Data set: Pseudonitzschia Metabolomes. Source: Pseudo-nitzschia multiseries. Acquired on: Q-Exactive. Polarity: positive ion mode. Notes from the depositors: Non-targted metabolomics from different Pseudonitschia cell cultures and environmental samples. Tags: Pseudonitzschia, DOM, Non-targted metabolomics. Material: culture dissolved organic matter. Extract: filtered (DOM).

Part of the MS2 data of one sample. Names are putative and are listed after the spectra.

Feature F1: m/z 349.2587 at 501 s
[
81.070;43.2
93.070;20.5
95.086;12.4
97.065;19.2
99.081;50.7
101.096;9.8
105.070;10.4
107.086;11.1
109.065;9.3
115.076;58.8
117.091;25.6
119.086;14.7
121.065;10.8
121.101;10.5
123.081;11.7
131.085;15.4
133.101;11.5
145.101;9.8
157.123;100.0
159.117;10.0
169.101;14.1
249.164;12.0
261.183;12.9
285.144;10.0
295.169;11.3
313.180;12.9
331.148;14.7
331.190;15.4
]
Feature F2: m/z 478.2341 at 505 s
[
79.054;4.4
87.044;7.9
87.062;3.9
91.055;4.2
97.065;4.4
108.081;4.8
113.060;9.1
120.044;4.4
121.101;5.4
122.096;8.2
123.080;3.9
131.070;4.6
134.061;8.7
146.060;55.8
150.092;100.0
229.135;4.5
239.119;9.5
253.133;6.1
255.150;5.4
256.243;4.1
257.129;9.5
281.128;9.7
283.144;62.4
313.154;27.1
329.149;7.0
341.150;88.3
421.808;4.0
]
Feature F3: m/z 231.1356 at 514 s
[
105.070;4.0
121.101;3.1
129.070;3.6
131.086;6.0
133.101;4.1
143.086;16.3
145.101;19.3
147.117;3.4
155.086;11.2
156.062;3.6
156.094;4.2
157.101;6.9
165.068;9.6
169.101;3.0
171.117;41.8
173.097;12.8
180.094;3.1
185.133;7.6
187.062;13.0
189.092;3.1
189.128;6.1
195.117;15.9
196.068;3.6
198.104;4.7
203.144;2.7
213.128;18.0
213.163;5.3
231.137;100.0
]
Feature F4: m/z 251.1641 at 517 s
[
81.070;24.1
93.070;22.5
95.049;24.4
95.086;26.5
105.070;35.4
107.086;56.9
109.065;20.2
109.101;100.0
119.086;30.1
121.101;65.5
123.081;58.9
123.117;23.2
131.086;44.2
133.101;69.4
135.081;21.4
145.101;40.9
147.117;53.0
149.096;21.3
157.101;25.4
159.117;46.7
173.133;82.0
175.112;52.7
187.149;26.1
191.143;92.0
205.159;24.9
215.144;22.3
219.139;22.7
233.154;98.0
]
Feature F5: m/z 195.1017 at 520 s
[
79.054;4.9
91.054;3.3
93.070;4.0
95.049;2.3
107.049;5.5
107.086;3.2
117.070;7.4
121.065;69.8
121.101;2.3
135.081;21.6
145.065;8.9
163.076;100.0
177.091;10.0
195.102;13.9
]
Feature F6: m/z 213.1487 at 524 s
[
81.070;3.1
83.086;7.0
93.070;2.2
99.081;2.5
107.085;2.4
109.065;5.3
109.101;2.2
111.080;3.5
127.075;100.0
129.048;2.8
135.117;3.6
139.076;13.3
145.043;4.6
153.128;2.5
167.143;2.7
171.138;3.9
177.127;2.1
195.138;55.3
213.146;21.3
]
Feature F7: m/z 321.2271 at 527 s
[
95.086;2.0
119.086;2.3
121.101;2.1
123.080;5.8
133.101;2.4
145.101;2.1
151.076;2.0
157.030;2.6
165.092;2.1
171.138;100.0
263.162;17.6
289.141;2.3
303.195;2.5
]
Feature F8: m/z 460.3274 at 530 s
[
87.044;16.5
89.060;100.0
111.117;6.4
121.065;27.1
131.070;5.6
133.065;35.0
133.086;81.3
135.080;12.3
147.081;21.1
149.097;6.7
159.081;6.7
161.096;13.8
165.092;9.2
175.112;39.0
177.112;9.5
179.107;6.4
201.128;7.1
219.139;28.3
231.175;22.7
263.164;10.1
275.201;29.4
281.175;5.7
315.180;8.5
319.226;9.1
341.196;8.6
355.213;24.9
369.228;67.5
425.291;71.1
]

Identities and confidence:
F1 (349.2587): The ion is C18H37O6+. Another ion of the same compound would help confirm this.
Peak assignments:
- m/z 81.070 C6H9+
- m/z 93.070 C7H9+
- m/z 95.086 C7H11+
- m/z 97.065 C6H9O+
- m/z 99.081 C6H11O+
- m/z 101.096 C6H13O+
- m/z 105.070 C8H9+
- m/z 107.086 C8H11+
- m/z 109.065 C7H9O+
- m/z 115.076 C6H11O2+
- m/z 117.091 C6H13O2+
- m/z 119.086 C9H11+
- m/z 121.065 C8H9O+
- m/z 121.101 C9H13+
- m/z 123.081 C8H11O+
- m/z 131.085 C10H11+
- m/z 133.101 C10H13+
- m/z 145.101 C11H13+
- m/z 157.123 C9H17O2+
- m/z 159.117 C12H15+
- m/z 169.101 C13H13+
F2 (478.2341): The ion is C27H32N3O5+.
Peak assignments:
- m/z 79.054 C6H7+
- m/z 87.044 C4H7O2+
- m/z 91.055 C7H7+
- m/z 97.065 C6H9O+
- m/z 108.081 C7H10N+
- m/z 113.060 C6H9O2+
- m/z 120.044 C7H6NO+
- m/z 121.101 C9H13+
- m/z 122.096 C8H12N+
- m/z 131.070 C6H11O3+
- m/z 134.061 C8H8NO+
- m/z 146.060 C9H8NO+
- m/z 150.092 C9H12NO+
- m/z 239.119 C15H15N2O+
- m/z 255.150 C16H19N2O+
- m/z 257.129 C15H17N2O2+
- m/z 281.128 C17H17N2O2+
- m/z 283.144 C17H19N2O2+
- m/z 313.154 C18H21N2O3+
- m/z 329.149 C18H21N2O4+
- m/z 341.150 C19H21N2O4+
F3 (231.1356): The ion is C13H20NaO2+. Another ion of the same compound would help confirm this.
Peak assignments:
- m/z 105.070 C8H9+
- m/z 121.101 C9H13+
- m/z 129.070 C10H9+
- m/z 131.086 C10H11+
- m/z 133.101 C10H13+
- m/z 143.086 C11H11+
- m/z 145.101 C11H13+
- m/z 147.117 C11H15+
- m/z 157.101 C12H13+
- m/z 171.117 C13H15+
- m/z 189.128 C13H17O+
- m/z 231.137 C13H20NaO2+ (precursor)
F4 (251.1641): [M+H]+ of C15H22O3. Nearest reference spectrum 3a-hydroxy-3,5a,9-trimethyl-2H,3H,3aH,4H,5H,5aH,6H,7H,8H,9bH-naphtho[1,2-b]furan-2-one, CC1=C2C3OC(=O)C(C)C3(O)CCC2(C)CCC1; the fit is partial, so an isomer is as likely.
Peak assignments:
- m/z 81.070 C6H9+
- m/z 93.070 C7H9+
- m/z 95.049 C6H7O+
- m/z 95.086 C7H11+
- m/z 105.070 C8H9+
- m/z 107.086 C8H11+
- m/z 109.065 C7H9O+
- m/z 109.101 C8H13+
- m/z 119.086 C9H11+
- m/z 121.101 C9H13+
- m/z 123.081 C8H11O+
- m/z 131.086 C10H11+
- m/z 133.101 C10H13+
- m/z 135.081 C9H11O+
- m/z 145.101 C11H13+
- m/z 147.117 C11H15+
- m/z 149.096 C10H13O+
- m/z 157.101 C12H13+
- m/z 159.117 C12H15+
- m/z 187.149 C14H19+
- m/z 205.159 C14H21O+
- m/z 215.144 C15H19O+
- m/z 233.154 C15H21O2+
F5 (195.1017): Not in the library, but it fragments like Methyl jasmonate (CCC=CCC1C(=O)CCC1CC(=O)OC) offset by -30.0470 = -C2H6. So [M+H]+ of C11H14O3. The scaffold is a hypothesis.
Peak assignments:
- m/z 79.054 C6H7+
- m/z 91.054 C7H7+
- m/z 93.070 C7H9+
- m/z 95.049 C6H7O+
- m/z 107.086 C8H11+
- m/z 117.070 C9H9+
- m/z 121.065 C8H9O+
- m/z 121.101 C9H13+
- m/z 135.081 C9H11O+
- m/z 145.065 C10H9O+
- m/z 163.076 C10H11O2+
- m/z 177.091 C11H13O2+
- m/z 195.102 C11H15O3+ (precursor)
F6 (213.1487): The ion is C12H21O3+.
Peak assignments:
- m/z 83.086 C6H11+
- m/z 109.065 C7H9O+
- m/z 127.075 C7H11O2+
- m/z 139.076 C8H11O2+
- m/z 195.138 C12H19O2+
F7 (321.2271): C16H33O6+; most likely C16H32O6 as [M+H]+. No structure assigned.
Peak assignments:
- m/z 123.080 C8H11O+
- m/z 171.138 C10H19O2+
Structure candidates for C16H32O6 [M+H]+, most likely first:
- 2-[2-[2-(2-hydroxyethoxy)ethoxy]ethoxy]ethyl octanoate, CCCCCCCC(=O)OCCOCCOCCOCCO: 24%
- none of these: 76%
F8 (460.3274): C24H46NO7+; most likely C24H42O7 as [M+NH4]+. No structure assigned.
Peak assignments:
- m/z 87.044 C4H7O2+
- m/z 111.117 C8H15+
- m/z 121.065 C8H9O+
- m/z 131.070 C6H11O3+
- m/z 133.065 C9H9O+
- m/z 135.080 C9H11O+
- m/z 147.081 C10H11O+
- m/z 149.097 C10H13O+
- m/z 159.081 C11H11O+
- m/z 161.096 C11H13O+
- m/z 165.092 C10H13O2+
- m/z 175.112 C12H15O+
- m/z 179.107 C11H15O2+
- m/z 201.128 C14H17O+
- m/z 219.139 C14H19O2+
- m/z 231.175 C16H23O+
- m/z 315.180 C16H27O6+
- m/z 425.291 C24H41O6+
